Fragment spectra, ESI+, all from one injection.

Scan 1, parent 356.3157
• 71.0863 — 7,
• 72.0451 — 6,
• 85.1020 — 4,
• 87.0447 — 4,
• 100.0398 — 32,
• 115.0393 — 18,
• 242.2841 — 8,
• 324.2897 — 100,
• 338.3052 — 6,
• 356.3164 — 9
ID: Likely formula C21H41NO3 ([M+H]+, ion C21H42NO3+). Retention time: 14.5 min.
Peak assignments: m/z 71.0863 C5H11+ | m/z 72.0451 C3H6NO+ | m/z 87.0447 C4H7O2+ | m/z 100.0398 C4H6NO2+ | m/z 115.0393 C5H7O3+ | m/z 242.2841 C16H36N+ | m/z 324.2897 C20H38NO2+ (loss of CH4O) | m/z 338.3052 C21H40NO2+ (loss of H2O) | m/z 356.3164 C21H42NO3+ (precursor)
Ranked candidates for C21H41NO3 [M+H]+: methyl 4-(hexadecylamino)-4-oxobutanoate, CCCCCCCCCCCCCCCCNC(=O)CCC(=O)OC 0.50 | other 0.50

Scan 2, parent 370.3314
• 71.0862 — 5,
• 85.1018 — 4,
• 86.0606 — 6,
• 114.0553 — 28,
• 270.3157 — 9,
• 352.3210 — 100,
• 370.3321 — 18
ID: Ion formula C22H44NO3+; adduct and structure open. Retention time: 15.2 min.
Peak assignments: m/z 71.0862 C5H11+ | m/z 85.1018 C6H13+ | m/z 86.0606 C4H8NO+ | m/z 114.0553 C5H8NO2+ | m/z 270.3157 C18H40N+ | m/z 352.3210 C22H42NO2+ (loss of H2O) | m/z 370.3321 C22H44NO3+ (precursor)

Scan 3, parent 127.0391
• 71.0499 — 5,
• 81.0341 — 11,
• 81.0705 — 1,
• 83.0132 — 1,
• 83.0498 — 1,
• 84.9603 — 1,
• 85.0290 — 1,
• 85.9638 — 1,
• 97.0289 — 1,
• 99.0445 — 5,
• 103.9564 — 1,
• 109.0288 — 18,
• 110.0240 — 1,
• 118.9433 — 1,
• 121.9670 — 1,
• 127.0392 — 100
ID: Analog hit: patulin | O=C1C=C2C(=CCOC2O)O1 | [M+H]+ | delta -27.9949 | -CO. Likely C6H6O3, observed as [M+H]+. The link is tentative. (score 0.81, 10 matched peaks). Retention time: 16.0 min.
Peak assignments: m/z 71.0499 C4H7O+ (loss of C2O2) | m/z 81.0341 C5H5O+ (loss of CH2O2) | m/z 83.0132 C4H3O2+ (loss of C2H4O) | m/z 83.0498 C5H7O+ (loss of CO2) | m/z 85.0290 C4H5O2+ (loss of C2H2O) | m/z 99.0445 C5H7O2+ (loss of CO) | m/z 109.0288 C6H5O2+ (loss of H2O) | m/z 127.0392 C6H7O3+ (precursor)

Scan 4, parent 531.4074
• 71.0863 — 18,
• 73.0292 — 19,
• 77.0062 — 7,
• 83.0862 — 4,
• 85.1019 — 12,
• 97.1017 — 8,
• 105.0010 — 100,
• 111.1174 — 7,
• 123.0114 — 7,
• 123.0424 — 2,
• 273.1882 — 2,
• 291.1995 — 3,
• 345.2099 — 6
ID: [M+H]+ of C30H58O5S; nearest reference CCCCCCCCCCCCOC(=O)CCSCCC(=O)OCCCCCCC(O)CCCCC, or a close isomer. Chain isomers are possible. Retention time: 15.2 min.
Peak assignments: m/z 71.0863 C5H11+ | m/z 73.0292 C3H5O2+ | m/z 77.0062 C2H5OS+ | m/z 83.0862 C6H11+ | m/z 85.1019 C6H13+ | m/z 97.1017 C7H13+ | m/z 105.0010 C3H5O2S+ | m/z 111.1174 C8H15+ | m/z 123.0114 C3H7O3S+ | m/z 273.1882 C15H29O2S+ | m/z 291.1995 C15H31O3S+ | m/z 345.2099 C18H33O4S+

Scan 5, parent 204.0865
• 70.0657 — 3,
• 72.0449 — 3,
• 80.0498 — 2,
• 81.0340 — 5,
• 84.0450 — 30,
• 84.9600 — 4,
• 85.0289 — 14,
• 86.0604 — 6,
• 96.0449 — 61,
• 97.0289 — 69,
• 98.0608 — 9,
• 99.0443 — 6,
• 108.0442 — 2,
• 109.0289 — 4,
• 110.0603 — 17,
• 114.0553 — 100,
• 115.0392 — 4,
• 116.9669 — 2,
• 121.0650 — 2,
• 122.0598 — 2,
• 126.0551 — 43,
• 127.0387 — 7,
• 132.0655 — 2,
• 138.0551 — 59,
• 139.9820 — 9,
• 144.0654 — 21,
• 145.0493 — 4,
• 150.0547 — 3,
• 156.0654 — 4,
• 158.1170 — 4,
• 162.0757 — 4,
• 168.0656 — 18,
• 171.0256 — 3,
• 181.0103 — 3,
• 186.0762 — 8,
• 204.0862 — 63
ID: Ion formula C8H14NO5+; adduct and structure open. Retention time: 15.7 min.
Peak assignments: m/z 81.0340 C5H5O+ | m/z 84.0450 C4H6NO+ | m/z 85.0289 C4H5O2+ | m/z 86.0604 C4H8NO+ | m/z 96.0449 C5H6NO+ | m/z 97.0289 C5H5O2+ | m/z 98.0608 C5H8NO+ | m/z 99.0443 C5H7O2+ | m/z 110.0603 C6H8NO+ (loss of C2H6O4) | m/z 114.0553 C5H8NO2+ (loss of C3H6O3) | m/z 126.0551 C6H8NO2+ (loss of C2H6O3) | m/z 127.0387 C6H7O3+ (loss of C2H7NO2) | m/z 138.0551 C7H8NO2+ (loss of CH6O3) | m/z 144.0654 C6H10NO3+ (loss of C2H4O2) | m/z 156.0654 C7H10NO3+ (loss of CH4O2) | m/z 168.0656 C8H10NO3+ (loss of 2 H2O) | m/z 186.0762 C8H12NO4+ (loss of H2O) | m/z 204.0862 C8H14NO5+ (precursor)

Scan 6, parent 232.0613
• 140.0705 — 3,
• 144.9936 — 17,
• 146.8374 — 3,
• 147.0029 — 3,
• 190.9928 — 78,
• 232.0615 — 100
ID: No confident match or formula. Retention time: 14.5 min.

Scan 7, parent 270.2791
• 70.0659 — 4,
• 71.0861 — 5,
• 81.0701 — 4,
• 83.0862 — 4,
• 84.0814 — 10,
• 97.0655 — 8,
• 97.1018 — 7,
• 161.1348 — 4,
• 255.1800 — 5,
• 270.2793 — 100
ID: Ion formula C17H36NO+; adduct and structure open. Retention time: 15.1 min.
Peak assignments: m/z 70.0659 C4H8N+ | m/z 71.0861 C5H11+ | m/z 81.0701 C6H9+ | m/z 83.0862 C6H11+ | m/z 84.0814 C5H10N+ | m/z 97.0655 C6H9O+ | m/z 97.1018 C7H13+ | m/z 270.2793 C17H36NO+ (precursor)
Ranked candidates for C17H35NO [M+H]+: N-heptadecylidenehydroxylamine, CCCCCCCCCCCCCCCCC=NO 0.12 | 1-aminoheptadec-3-en-2-ol, CCCCCCCCCCCCCC=CC(O)CN 0.05 | other 0.83

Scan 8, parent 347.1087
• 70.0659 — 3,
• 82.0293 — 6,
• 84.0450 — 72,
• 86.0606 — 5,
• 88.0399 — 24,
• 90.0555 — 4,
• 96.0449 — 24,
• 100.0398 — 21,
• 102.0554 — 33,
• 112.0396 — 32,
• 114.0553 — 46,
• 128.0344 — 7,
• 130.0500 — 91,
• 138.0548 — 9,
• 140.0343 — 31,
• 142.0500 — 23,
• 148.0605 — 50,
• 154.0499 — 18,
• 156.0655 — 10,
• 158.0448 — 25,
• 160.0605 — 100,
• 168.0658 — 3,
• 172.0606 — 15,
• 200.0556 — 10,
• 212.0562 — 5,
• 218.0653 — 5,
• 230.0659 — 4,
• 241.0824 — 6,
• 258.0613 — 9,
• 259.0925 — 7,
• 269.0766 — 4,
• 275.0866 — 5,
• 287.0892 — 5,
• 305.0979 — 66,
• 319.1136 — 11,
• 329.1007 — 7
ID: Likely formula C13H18N2O9 ([M+H]+, ion C13H19N2O9+). Retention time: 15.6 min.
Peak assignments: m/z 82.0293 C4H4NO+ | m/z 84.0450 C4H6NO+ | m/z 86.0606 C4H8NO+ | m/z 88.0399 C3H6NO2+ | m/z 96.0449 C5H6NO+ | m/z 100.0398 C4H6NO2+ | m/z 102.0554 C4H8NO2+ | m/z 112.0396 C5H6NO2+ | m/z 114.0553 C5H8NO2+ | m/z 128.0344 C5H6NO3+ | m/z 130.0500 C5H8NO3+ | m/z 138.0548 C7H8NO2+ | m/z 140.0343 C6H6NO3+ | m/z 142.0500 C6H8NO3+ | m/z 148.0605 C5H10NO4+ | m/z 154.0499 C7H8NO3+ | m/z 156.0655 C7H10NO3+ | m/z 158.0448 C6H8NO4+ | m/z 160.0605 C6H10NO4+ | m/z 172.0606 C7H10NO4+ | m/z 200.0556 C8H10NO5+ | m/z 212.0562 C9H10NO5+ | m/z 230.0659 C9H12NO6+ | m/z 241.0824 C10H13N2O5+ | m/z 258.0613 C10H12NO7+ (loss of C3H7NO2) | m/z 259.0925 C10H15N2O6+ (loss of C3H4O3) | m/z 269.0766 C11H13N2O6+ (loss of C2H6O3) | m/z 305.0979 C11H17N2O8+ (loss of C2H2O) | m/z 319.1136 C12H19N2O8+ (loss of CO)

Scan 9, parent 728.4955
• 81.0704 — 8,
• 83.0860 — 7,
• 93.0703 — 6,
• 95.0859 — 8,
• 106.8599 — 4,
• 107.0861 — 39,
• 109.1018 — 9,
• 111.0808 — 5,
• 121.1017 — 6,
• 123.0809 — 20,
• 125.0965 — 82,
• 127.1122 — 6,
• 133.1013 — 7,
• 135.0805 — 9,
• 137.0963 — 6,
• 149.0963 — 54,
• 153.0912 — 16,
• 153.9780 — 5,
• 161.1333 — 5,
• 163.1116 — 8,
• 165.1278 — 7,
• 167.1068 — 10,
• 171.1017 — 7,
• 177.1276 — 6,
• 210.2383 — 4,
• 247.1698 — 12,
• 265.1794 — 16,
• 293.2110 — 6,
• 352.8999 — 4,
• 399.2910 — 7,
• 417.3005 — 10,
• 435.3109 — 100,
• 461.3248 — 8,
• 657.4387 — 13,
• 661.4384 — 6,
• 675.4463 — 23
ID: Likely formula C39H66O11 ([M+NH4]+, ion C39H70NO11+). Retention time: 15.4 min.
Peak assignments: m/z 81.0704 C6H9+ | m/z 83.0860 C6H11+ | m/z 93.0703 C7H9+ | m/z 95.0859 C7H11+ | m/z 107.0861 C8H11+ | m/z 109.1018 C8H13+ | m/z 111.0808 C7H11O+ | m/z 121.1017 C9H13+ | m/z 123.0809 C8H11O+ | m/z 125.0965 C8H13O+ | m/z 127.1122 C8H15O+ | m/z 133.1013 C10H13+ | m/z 135.0805 C9H11O+ | m/z 137.0963 C9H13O+ | m/z 149.0963 C10H13O+ | m/z 153.0912 C9H13O2+ | m/z 161.1333 C12H17+ | m/z 163.1116 C11H15O+ | m/z 165.1278 C11H17O+ | m/z 167.1068 C10H15O2+ | m/z 171.1017 C9H15O3+ | m/z 177.1276 C12H17O+ | m/z 247.1698 C16H23O2+ | m/z 265.1794 C16H25O3+ | m/z 293.2110 C18H29O3+ | m/z 399.2910 C26H39O3+ | m/z 417.3005 C26H41O4+ | m/z 435.3109 C26H43O5+ | m/z 657.4387 C39H61O8+ (loss of H9NO3) | m/z 675.4463 C39H63O9+ (loss of 2 H2O + NH3)
Ranked candidates for C39H66O11 [M+NH4]+: O-Demethylabierixin, CC(=CC(C)C(=O)O)CCC(O)CC1CC(O)C(C)C2(O1)OC(C)(C1CCC(C)(C3OC(C4OC(O)(CO)C(C)CC4C)CC3C)O1)CC2C 0.07 | CC1CC(C)C(O)(CO)OC1C1CC(C)C(C2(C)CCC(C3(C)CC(C)C4(OC(CC5CCC(C)C(C(C)C(=O)O)O5)CC(O)C4C)O3)O2)O1 (in silico) 0.04 | C=CCOC(=O)C(C)C(OC)C(C)C1OC2(CCC(C)(C3CCC(CC)(C4OC(C5OC(O)(CO)C(C)CC5C)CC4C)O3)O2)CC(O)C1C 0.03 | other 0.86

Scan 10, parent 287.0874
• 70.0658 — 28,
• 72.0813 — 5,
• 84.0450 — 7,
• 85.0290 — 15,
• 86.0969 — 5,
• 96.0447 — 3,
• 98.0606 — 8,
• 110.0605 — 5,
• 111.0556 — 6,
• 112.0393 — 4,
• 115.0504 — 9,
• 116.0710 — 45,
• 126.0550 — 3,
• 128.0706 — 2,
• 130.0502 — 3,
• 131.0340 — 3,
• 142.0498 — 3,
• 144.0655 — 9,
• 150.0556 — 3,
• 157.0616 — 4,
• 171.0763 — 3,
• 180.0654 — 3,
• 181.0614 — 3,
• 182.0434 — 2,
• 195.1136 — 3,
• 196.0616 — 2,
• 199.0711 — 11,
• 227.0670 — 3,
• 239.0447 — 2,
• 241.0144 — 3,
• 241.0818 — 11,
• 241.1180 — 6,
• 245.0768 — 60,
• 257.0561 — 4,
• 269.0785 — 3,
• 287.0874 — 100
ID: Ion formula C11H15N2O7+; adduct and structure open. Class: Carboxylic acids and derivatives. Retention time: 15.6 min.
Peak assignments: m/z 70.0658 C4H8N+ | m/z 72.0813 C4H10N+ | m/z 84.0450 C4H6NO+ | m/z 85.0290 C4H5O2+ | m/z 86.0969 C5H12N+ | m/z 96.0447 C5H6NO+ | m/z 98.0606 C5H8NO+ | m/z 110.0605 C6H8NO+ | m/z 111.0556 C5H7N2O+ | m/z 112.0393 C5H6NO2+ | m/z 115.0504 C4H7N2O2+ | m/z 116.0710 C5H10NO2+ | m/z 126.0550 C6H8NO2+ | m/z 128.0706 C6H10NO2+ | m/z 130.0502 C5H8NO3+ | m/z 131.0340 C5H7O4+ | m/z 142.0498 C6H8NO3+ | m/z 144.0655 C6H10NO3+ | m/z 150.0556 C8H8NO2+ | m/z 157.0616 C6H9N2O3+ | m/z 171.0763 C7H11N2O3+ | m/z 180.0654 C9H10NO3+ | m/z 181.0614 C8H9N2O3+ | m/z 199.0711 C8H11N2O4+ (loss of C3H4O3) | m/z 227.0670 C9H11N2O5+ (loss of C2H4O2) | m/z 241.0818 C10H13N2O5+ (loss of CH2O2) | m/z 245.0768 C9H13N2O6+ (loss of C2H2O) | m/z 287.0874 C11H15N2O7+ (precursor)

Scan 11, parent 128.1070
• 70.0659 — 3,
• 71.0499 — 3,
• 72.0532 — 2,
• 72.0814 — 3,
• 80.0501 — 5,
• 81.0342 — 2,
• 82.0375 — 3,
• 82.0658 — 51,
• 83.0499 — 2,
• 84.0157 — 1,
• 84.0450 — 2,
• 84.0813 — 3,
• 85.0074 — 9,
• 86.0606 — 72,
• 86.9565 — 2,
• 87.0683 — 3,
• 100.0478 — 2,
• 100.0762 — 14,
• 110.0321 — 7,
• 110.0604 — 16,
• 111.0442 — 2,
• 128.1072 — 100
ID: Ion formula C7H14NO+; adduct and structure open. Retention time: 15.9 min.
Peak assignments: m/z 70.0659 C4H8N+ (loss of C3H6O) | m/z 71.0499 C4H7O+ (loss of C3H7N) | m/z 80.0501 C5H6N+ (loss of C2H8O) | m/z 82.0658 C5H8N+ (loss of C2H6O) | m/z 86.0606 C4H8NO+ (loss of C3H6) | m/z 100.0762 C5H10NO+ (loss of C2H4) | m/z 128.1072 C7H14NO+ (precursor)

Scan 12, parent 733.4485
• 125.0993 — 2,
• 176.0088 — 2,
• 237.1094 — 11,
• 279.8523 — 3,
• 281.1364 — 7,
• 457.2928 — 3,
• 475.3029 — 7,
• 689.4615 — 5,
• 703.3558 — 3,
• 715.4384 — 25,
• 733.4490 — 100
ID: Likely formula C39H66O11 ([M+Na]+, ion C39H66NaO11+). Retention time: 15.4 min.
Peak assignments: m/z 237.1094 C11H18NaO4+ | m/z 281.1364 C13H22NaO5+ | m/z 457.2928 C26H42NaO5+ | m/z 475.3029 C26H44NaO6+ | m/z 689.4615 C38H66NaO9+ (loss of CO2) | m/z 715.4384 C39H64NaO10+ (loss of H2O) | m/z 733.4490 C39H66NaO11+ (precursor)
Ranked candidates for C39H66O11 [M+Na]+: O-Demethylabierixin, CC(=CC(C)C(=O)O)CCC(O)CC1CC(O)C(C)C2(O1)OC(C)(C1CCC(C)(C3OC(C4OC(O)(CO)C(C)CC4C)CC3C)O1)CC2C 0.19 | CC1CC(C)C(O)(CO)OC1C1CC(C)C(C2(C)CCC(C3(C)CC(C)C4(OC(CC5CCC(C)C(C(C)C(=O)O)O5)CC(O)C4C)O3)O2)O1 (in silico) 0.14 | other 0.67

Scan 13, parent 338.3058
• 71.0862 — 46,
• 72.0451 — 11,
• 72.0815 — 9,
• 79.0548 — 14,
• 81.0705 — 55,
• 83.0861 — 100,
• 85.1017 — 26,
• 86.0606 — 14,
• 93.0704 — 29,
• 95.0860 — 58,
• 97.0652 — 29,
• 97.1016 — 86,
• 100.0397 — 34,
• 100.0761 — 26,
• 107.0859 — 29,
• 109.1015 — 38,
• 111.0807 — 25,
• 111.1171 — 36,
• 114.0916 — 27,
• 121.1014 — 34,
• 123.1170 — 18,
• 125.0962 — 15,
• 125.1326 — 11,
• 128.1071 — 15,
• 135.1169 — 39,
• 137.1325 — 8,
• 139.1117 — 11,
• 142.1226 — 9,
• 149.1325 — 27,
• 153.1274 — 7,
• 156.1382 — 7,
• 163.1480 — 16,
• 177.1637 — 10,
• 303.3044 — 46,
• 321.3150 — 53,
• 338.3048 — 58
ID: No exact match. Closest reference: FA 18:1 amide ([M+H]+ 282.2791), shifted by +56.0262 (+C3H4O). Likely C21H39NO2, observed as [M+H]+. Treat the relationship as a lead only. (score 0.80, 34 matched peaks). Retention time: 14.8 min.
Peak assignments: m/z 71.0862 C5H11+ | m/z 72.0451 C3H6NO+ | m/z 72.0815 C4H10N+ | m/z 79.0548 C6H7+ | m/z 81.0705 C6H9+ | m/z 83.0861 C6H11+ | m/z 85.1017 C6H13+ | m/z 86.0606 C4H8NO+ | m/z 93.0704 C7H9+ | m/z 95.0860 C7H11+ | m/z 97.0652 C6H9O+ | m/z 97.1016 C7H13+ | m/z 100.0761 C5H10NO+ | m/z 107.0859 C8H11+ | m/z 109.1015 C8H13+ | m/z 111.0807 C7H11O+ | m/z 111.1171 C8H15+ | m/z 114.0916 C6H12NO+ | m/z 121.1014 C9H13+ | m/z 123.1170 C9H15+ | m/z 125.0962 C8H13O+ | m/z 125.1326 C9H17+ | m/z 128.1071 C7H14NO+ | m/z 135.1169 C10H15+ | m/z 139.1117 C9H15O+ | m/z 142.1226 C8H16NO+ | m/z 149.1325 C11H17+ | m/z 153.1274 C10H17O+ | m/z 163.1480 C12H19+ | m/z 177.1637 C13H21+ | m/z 338.3048 C21H40NO2+ (precursor)

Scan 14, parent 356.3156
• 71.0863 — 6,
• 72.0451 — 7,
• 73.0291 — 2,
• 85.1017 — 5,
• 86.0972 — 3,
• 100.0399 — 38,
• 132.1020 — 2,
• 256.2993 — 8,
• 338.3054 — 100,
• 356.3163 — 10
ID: Likely formula C21H41NO3 ([M+H]+, ion C21H42NO3+). Retention time: 14.9 min.
Peak assignments: m/z 71.0863 C5H11+ | m/z 72.0451 C3H6NO+ | m/z 85.1017 C6H13+ | m/z 100.0399 C4H6NO2+ | m/z 338.3054 C21H40NO2+ (loss of H2O) | m/z 356.3163 C21H42NO3+ (precursor)
Ranked candidates for C21H41NO3 [M+H]+: CCCCCCCCCCCCCCCCCNC(=O)CCC(=O)O (in silico) 0.24 | other 0.76

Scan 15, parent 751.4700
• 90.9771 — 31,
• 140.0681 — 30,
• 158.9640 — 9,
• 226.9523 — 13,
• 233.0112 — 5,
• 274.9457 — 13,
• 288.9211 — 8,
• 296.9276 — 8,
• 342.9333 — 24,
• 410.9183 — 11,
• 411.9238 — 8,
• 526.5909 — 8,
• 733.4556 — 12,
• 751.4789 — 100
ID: Not annotated. Retention time: 15.5 min.

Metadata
Source: Streptomyces clavuligerus
Strain: ATCC 27064
Data set: Streptomyces clavuligerus Lab
